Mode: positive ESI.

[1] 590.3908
ABUNDANT | 86.0970 [C5H12N+], 120.0811, 199.1806 [C11H23N2O+], 219.1494 [C13H19N2O+], 227.1754 [C12H23N2O2+], 247.1443 [C14H19N2O2+], 374.2436 [C21H32N3O3+]
LESS ABUNDANT | 84.0449 [C4H6NO+], 84.0813 [C5H10N+], 129.1023, 136.0757 [C8H10NO+], 329.2216, 445.3156, 473.3129 [C26H41N4O4+]
Annotation: Ion C31H52N5O6+, likely [M+H]+ of C31H51N5O6; structure open. (p = 0.99). RT = 389 s

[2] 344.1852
ABUNDANT | 91.0548 [C7H7+], 120.0811, 135.0806 [C9H11O+], 141.0699 [C11H9+], 223.1482 [C17H19+], 251.1431 [C18H19O+ (loss of C2H7NO3)], 268.1696 [C18H22NO+ (loss of C2H4O3)], 286.1803 [C18H24NO2+ (loss of C2H2O2)], 344.1871 [C20H26NO4+ precursor]
LESS ABUNDANT | 93.0704 [C7H9+], 95.0860 [C7H11+], 117.0702 [C9H9+], 155.0856 [C12H11+], 158.1174 [C8H16NO2+]
Annotation: Ion formula C20H26NO4+; adduct and structure open. (p = 0.99). RT = 392 s

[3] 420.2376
ABUNDANT | 76.0400 [C2H6NO2+], 91.0548 [C7H7+], 107.0859 [C8H11+], 120.0810, 129.0700 [C10H9+], 131.0857 [C10H11+], 135.0805 [C9H11O+], 146.0964 [C10H12N+], 169.1013 [C13H13+], 178.0863 [C10H12NO2+], 206.1176 [C12H16NO2+], 265.1950 [C20H25+], 358.2378 [C22H32NO3+ (loss of CH2O3)], 402.2279 [C23H32NO5+ (loss of H2O)]
Annotation: Ion C23H34NO6+, likely [M+H]+ of C23H33NO6; structure open. (p = 0.85). RT = 394 s

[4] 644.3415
ABUNDANT | 86.0970 [C5H12N+], 384.1894, 497.2739 [C25H38N4NaO5+], 644.3420 [C34H47N5NaO6+ precursor]
LESS ABUNDANT | 84.0814 [C5H10N+], 104.1075 [C5H14NO+], 120.0811, 129.1024, 188.0686 [C9H11NNaO2+], 237.1207 [C10H18N2NaO3+], 338.1840 [C18H25N3NaO2+], 451.2682 [C24H36N4NaO3+]
LOW ABUNDANCE | 84.0451 [C4H6NO+], 219.1109 [C10H16N2NaO2+]
Annotation: Ion C34H47N5NaO6+, likely [M+Na]+ of C34H47N5O6; structure open. (p = 0.99). RT = 397 s

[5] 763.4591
ABUNDANT | 86.0970 [C5H12N+], 136.0757 [C8H10NO+], 215.1390 [C10H19N2O3+], 243.1339 [C11H19N2O4+], 249.1596 [C14H21N2O2+], 406.1971 [C20H28N3O6+]
LESS ABUNDANT | 197.1285 [C10H17N2O2+], 199.1805 [C11H23N2O+], 225.1234 [C11H17N2O3+], 227.1753 [C12H23N2O2+], 245.1861 [C12H25N2O3+], 277.1545 [C15H21N2O3+], 388.1866 [C20H26N3O5+], 519.2815 [C26H39N4O7+]
Annotation: Ion C38H63N6O10+, likely [M+H]+ of C38H62N6O10; structure open. (p = 0.99). RT = 400 s

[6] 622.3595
ABUNDANT | 86.0970 [C5H12N+], 120.0810, 169.1335 [C9H17N2O+], 197.1285 [C10H17N2O2+], 217.1336 [C13H17N2O+], 233.1648 [C14H21N2O+], 245.1287 [C14H17N2O2+], 344.1970 [C19H26N3O3+], 358.2124 [C20H28N3O3+], 429.2862 [C24H37N4O3+], 457.2808 [C25H37N4O4+], 622.3616 [C34H48N5O6+ precursor]
LESS ABUNDANT | 261.1599 [C15H21N2O2+], 523.2921 [C29H39N4O5+ (loss of C5H9NO)]
Annotation: Ion C34H48N5O6+, likely [M+H]+ of C34H47N5O6; structure open. Likely class: Polypeptides. (p = 0.99). RT = 402 s

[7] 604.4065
ABUNDANT | 86.0970 [C5H12N+], 185.1649 [C10H21N2O+], 199.1805 [C11H23N2O+], 213.1598 [C11H21N2O2+], 227.1754 [C12H23N2O2+], 326.2437 [C17H32N3O3+]
LESS ABUNDANT | 120.0810, 279.1706 [C15H23N2O3+], 281.2219 [C16H29N2O2+], 411.3321 [C22H43N4O3+], 420.2238 [C20H30N5O5+], 542.2833
LOW ABUNDANCE | 129.1027, 166.0864 [C9H12NO2+]
Annotation: Ion C32H54N5O6+, likely [M+H]+ of C32H53N5O6; structure open. (p = 0.99). RT = 403 s

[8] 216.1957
ABUNDANT | 81.0705 [C6H9+], 83.0861 [C6H11+], 95.0860 [C7H11+], 97.1016 [C7H13+], 107.0859 [C8H11+], 121.1014 [C9H13+ (loss of C3H13NO2)], 163.1481 [C12H19+ (loss of 2 H2O + NH3)], 181.1586 [C12H21O+ (loss of H2O + NH3)], 198.1852 [C12H24NO+ (loss of H2O)]
LESS ABUNDANT | 93.0704 [C7H9+], 97.0652 [C6H9O+], 109.1015 [C8H13+], 111.0807 [C7H11O+], 125.0962
Annotation: Ion formula C12H26NO2+; adduct and structure open. (p = 1.00). RT = 404 s

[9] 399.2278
ABUNDANT | 93.0704 [C7H9+], 97.0653 [C6H9O+], 111.0444 [C6H7O2+], 113.0600 [C6H9O2+], 121.1014 [C9H13+], 133.1012 [C10H13+], 215.1794 [C16H23+], 364.1902 [C23H26NO3+ (loss of H2O + NH3)], 382.2012 [C23H28NO4+ (loss of NH3)], 399.2227
LESS ABUNDANT | 91.0547 [C7H7+], 95.0860 [C7H11+], 107.0859 [C8H11+], 119.0857 [C9H11+]
Annotation: Formula C23H30N2O4 ([M+H]+), rings plus double bonds: 10. No structure assigned. RT = 416 s

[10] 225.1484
ABUNDANT | 107.0859 [C8H11+], 109.1015 [C8H13+], 121.1014 [C9H13+], 137.0962 [C9H13O+ (loss of C4H8O2)], 147.1168 [C11H15+ (loss of C2H6O3)], 149.0961 [C10H13O+ (loss of C3H8O2)], 165.0910 [C10H13O2+ (loss of C3H8O)], 189.1273 [C13H17O+ (loss of 2 H2O)], 207.1379 [C13H19O2+ (loss of H2O)], 225.1477 [C13H21O3+ precursor]
LESS ABUNDANT | 95.0860 [C7H11+], 99.0445 [C5H7O2+], 119.0857 [C9H11+], 123.0807 [C8H11O+]
Annotation: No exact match. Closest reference: 7-methylidene-10-oxo-4-propan-2-ylundec-5-enoic acid, C=C(C=CC(CCC(=O)O)C(C)C)CCC(C)=O ([M+H]+ 253.1798), shifted by -28.0313 (-C2H4). So [M+H]+ of C13H20O3. Treat the relationship as a lead only. RT = 420 s

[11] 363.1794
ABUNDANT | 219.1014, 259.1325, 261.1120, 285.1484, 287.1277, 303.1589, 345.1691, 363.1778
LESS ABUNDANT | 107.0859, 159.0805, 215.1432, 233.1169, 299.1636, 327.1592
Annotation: No confident match or formula. RT = 421 s

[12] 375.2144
ABUNDANT | 375.2157 [C20H32NaO5+ precursor]
LESS ABUNDANT | 357.2044 [C20H30NaO4+ (loss of H2O)]
LOW ABUNDANCE | 79.0548 [C6H7+], 81.0704 [C6H9+], 91.0547 [C7H7+], 93.0703 [C7H9+], 105.0704 [C8H9+], 107.0496 [C7H7O+], 109.0652 [C7H9O+], 117.0700 [C9H9+], 119.0859 [C9H11+], 131.0857 [C10H11+], 147.0808 [C10H11O+], 157.1012 [C12H13+]
Annotation: Ion C20H32NaO5+, likely [M+Na]+ of C20H32O5; structure open. (p = 1.00). RT = 425 s.
Candidates for C20H32O5 [M+Na]+, with the chance of each: Prostaglandin E2, CCCCCC(O)C=CC1C(O)CC(=O)C1CC=CCCCC(=O)O 0.30; PGI2, CCCCCC(O)C=CC1C(O)CC2OC(=CCCCC(=O)O)CC21 0.22; CCC=CCC=CCC1C(O)CC(O)C1C=CC(O)CCCC(=O)O 0.07; 8-epi-8-F3t-IsoP, CCC=CCC1C(O)CC(O)C1C=CC(O)CC=CCCCC(=O)O 0.06; something else 0.35

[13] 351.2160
ABUNDANT | 101.0601 [C5H9O2+], 119.0858 [C9H11+], 351.2152 [C20H31O5+ precursor]
LESS ABUNDANT | 91.0547 [C7H7+], 93.0704 [C7H9+], 95.0859 [C7H11+], 105.0701 [C8H9+], 109.0651 [C7H9O+], 131.0856 [C10H11+], 133.1013 [C10H13+], 145.1012 [C11H13+], 315.1955 [C20H27O3+ (loss of 2 H2O)], 333.1681, 333.2066 [C20H29O4+ (loss of H2O)]
Annotation: Ion formula C20H31O5+; adduct and structure open. (p = 1.00). RT = 428 s

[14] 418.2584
ABUNDANT | 135.0806 [C9H11O+], 209.1172 [C12H17O3+], 376.2120 [C21H30NO5+ (loss of C3H6)]
LESS ABUNDANT | 75.0447 [C3H7O2+], 86.0970 [C5H12N+], 107.0495 [C7H7O+], 117.0914 [C6H13O2+], 157.1016 [C12H13+], 161.0960 [C11H13O+], 173.0962 [C12H13O+], 203.1062 [C13H15O2+], 251.1643 [C15H23O3+], 329.1749 [C20H25O4+ (loss of C4H11NO)], 400.2189
Annotation: Ion C24H36NO5+, likely [M+H]+ of C24H35NO5; structure open. (p = 0.93). RT = 439 s.
Candidates for C24H35NO5 [M+H]+, with the chance of each: CC(C)OCC(O)COc1ccc(C(C)(C)c2ccc(OCC(O)CN)cc2)cc1 (in silico) 0.14; something else 0.86

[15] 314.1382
ABUNDANT | 120.0810
LESS ABUNDANT | 166.0863 [C9H12NO2+], 268.1332 [C17H18NO2+ (loss of CH2O2)]
LOW ABUNDANCE | 103.0546, 121.0650, 131.0495, 314.1399 [C18H20NO4+ precursor]
Annotation: Ion C18H20NO4+, likely [M+H]+ of C18H19NO4; structure open. Likely class: Carboxylic acids and derivatives. (p = 0.97). RT = 449 s.
Candidates for C18H19NO4 [M+H]+, with the chance of each: O=C(NC(Cc1ccccc1)C(=O)O)C(O)Cc1ccccc1 (in silico) 0.14; O=C(O)C(Cc1ccccc1)NC1OC(=O)C2C3C=CC(C3)C12 0.05; something else 0.81

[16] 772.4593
ABUNDANT | 86.0970 [C5H12N+], 159.0917 [C10H11N2+], 201.1234 [C9H17N2O3+], 229.1184 [C10H17N2O4+], 272.1758 [C16H22N3O+], 300.1705 [C17H22N3O2+], 342.2024 [C16H28N3O5+], 528.2817 [C27H38N5O6+]
LESS ABUNDANT | 84.0814 [C5H10N+], 120.0811, 129.1024, 130.0654 [C9H8N+], 141.1024 [C7H13N2O+], 255.1490 [C16H19N2O+]
Annotation: Ion C39H62N7O9+, likely [M+H]+ of C39H61N7O9; structure open. (p = 0.98). RT = 451 s

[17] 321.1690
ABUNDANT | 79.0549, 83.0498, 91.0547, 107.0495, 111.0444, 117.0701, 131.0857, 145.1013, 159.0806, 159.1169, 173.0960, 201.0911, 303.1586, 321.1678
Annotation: Unknown. RT = 461 s

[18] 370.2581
ABUNDANT | 79.0549 [C6H7+], 81.0705 [C6H9+], 91.0548 [C7H7+], 93.0704 [C7H9+], 105.0703 [C8H9+], 117.0702 [C9H9+], 119.0858 [C9H11+], 129.0701 [C10H9+], 131.0857 [C10H11+], 133.1013 [C10H13+], 139.0754 [C8H11O2+], 143.0856 [C11H11+], 145.1013 [C11H13+], 161.0961 [C11H13O+]
Annotation: Level 3: related to the [M+NH4]+ ion of 7-hydroxy-1,4a-dimethyl-9-oxo-7-propan-2-yl-2,3,4,4b,5,6,10,10a-octahydrophenanthrene-1-carboxylic acid, CC(C)C1(O)C=C2C(=O)CC3C(C)(C(=O)O)CCCC3(C)C2CC1, with +H2O (+18.0106 Da). Ion formula C20H36NO5+. The scaffold is a hypothesis. RT = 464 s

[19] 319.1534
ABUNDANT | 85.0290 [C4H5O2+], 97.0289 [C5H5O2+], 139.0390 [C7H7O3+], 151.0755 [C9H11O2+], 163.1117 [C11H15O+], 277.1432 [C16H21O4+ (loss of C2H2O)], 319.1528 [C18H23O5+ precursor]
LESS ABUNDANT | 91.0547 [C7H7+], 109.0651 [C7H9O+], 181.1224 [C11H17O2+], 189.1273 [C13H17O+], 207.1381 [C13H19O2+], 259.1334 [C16H19O3+ (loss of C2H4O2)], 301.1436 [C18H21O4+ (loss of H2O)]
Annotation: Ion C18H23O5+, likely [M+H]+ of C18H22O5; structure open. (p = 0.77). RT = 466 s

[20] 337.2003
ABUNDANT | 97.0289 [C5H5O2+], 151.0754 [C9H11O2+], 235.1328 [C14H19O3+], 337.2010 [C19H29O5+ precursor]
LESS ABUNDANT | 81.0705 [C6H9+], 93.0703 [C7H9+], 95.0861 [C7H11+], 107.0859 [C8H11+], 109.1015 [C8H13+], 121.1015 [C9H13+], 133.1015 [C10H13+], 189.1275 [C13H17O+], 207.1379 [C13H19O2+], 305.1736
Annotation: Ion formula C19H29O5+; adduct and structure open. (p = 1.00). RT = 472 s

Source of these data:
Study organism: Lingulodinium
Acquired on: Q Exactive
Study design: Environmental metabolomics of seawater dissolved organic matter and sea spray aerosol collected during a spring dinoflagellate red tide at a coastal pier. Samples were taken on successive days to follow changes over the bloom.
Material: seawater dissolved organic matter (PPL extracted)
Setting: coastal pier, red tide bloom
Method: positive mode
Study: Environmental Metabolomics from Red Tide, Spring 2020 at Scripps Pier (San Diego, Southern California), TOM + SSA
